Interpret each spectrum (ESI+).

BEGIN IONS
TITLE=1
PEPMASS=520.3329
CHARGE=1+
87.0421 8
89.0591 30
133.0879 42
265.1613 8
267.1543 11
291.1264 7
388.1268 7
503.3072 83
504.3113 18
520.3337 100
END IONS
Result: Ion formula C22H50NO12+; adduct and structure open. (p = 0.92). Observed at 2.7 min.
Peak assignments: 89.0591 C4H9O2+; 503.3072 C22H47O12+; 520.3337 C22H50NO12+ precursor

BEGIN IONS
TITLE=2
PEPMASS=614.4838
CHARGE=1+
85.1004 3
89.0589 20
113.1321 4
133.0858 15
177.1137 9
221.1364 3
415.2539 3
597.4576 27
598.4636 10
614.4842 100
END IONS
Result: Ion formula C31H68NO10+; adduct and structure open. (p = 0.98). Observed at 6.5 min.
Peak assignments: 85.1004 C6H13+; 89.0589 C4H9O2+; 113.1321 C8H17+; 133.0858 C6H13O3+; 177.1137 C11H15NO+•; 415.2539 C18H39O10+; 597.4576 C31H65O10+; 614.4842 C31H68NO10+ precursor

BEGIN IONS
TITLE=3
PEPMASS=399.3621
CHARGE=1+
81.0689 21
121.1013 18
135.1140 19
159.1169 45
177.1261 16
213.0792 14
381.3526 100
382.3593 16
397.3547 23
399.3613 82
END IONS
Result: Ion formula C28H47O+; adduct and structure open. (p = 0.99). Observed at 8.1 min.
Peak assignments: 81.0689 C6H9+; 121.1013 C9H13+; 159.1169 C12H15+; 381.3526 C28H45+; 382.3593 C28H46+•; 399.3613 C28H47O+ precursor
Candidates for C28H46O [M+H]+, with the chance of each: ergosta-5,7-dien-3betabeta-ol, CC(C)C(C)CCC(C)C1CCC2C3=CC=C4CC(O)CCC4(C)C3CCC21C: 15%; 22-Dihydroergocalciferol, C=C1CCC(O)CC1=CC=C1CCCC2(C)C1CCC2C(C)CCC(C)C(C)C: 7%; 19-methyl-9,10-seco-5,7,10(19)-cholestatrien-3-ol, CC=C1CCC(O)CC1=CC=C1CCCC2(C)C1CCC2C(C)CCCC(C)C: 5%; C=CC(C)CCCC(C)C1CCC2C3CC=C4CC(O)CCC4(C)C3CCC12C: 4%; something else: 69%

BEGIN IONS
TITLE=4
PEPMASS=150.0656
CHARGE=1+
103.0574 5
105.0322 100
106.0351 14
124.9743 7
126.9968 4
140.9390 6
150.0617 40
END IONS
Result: Ion formula C7H8N3O+; adduct and structure open. (p = 0.97). Observed at 12.5 min.
Peak assignments: 105.0322 C5H3N3+•

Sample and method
Source: Homo sapiens
Instrument: maXis
Preparation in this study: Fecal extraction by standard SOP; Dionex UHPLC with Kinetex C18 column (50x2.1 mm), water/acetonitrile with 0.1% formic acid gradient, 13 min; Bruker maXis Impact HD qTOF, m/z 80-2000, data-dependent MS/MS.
Material: feces
Data set: Danone fermentation study
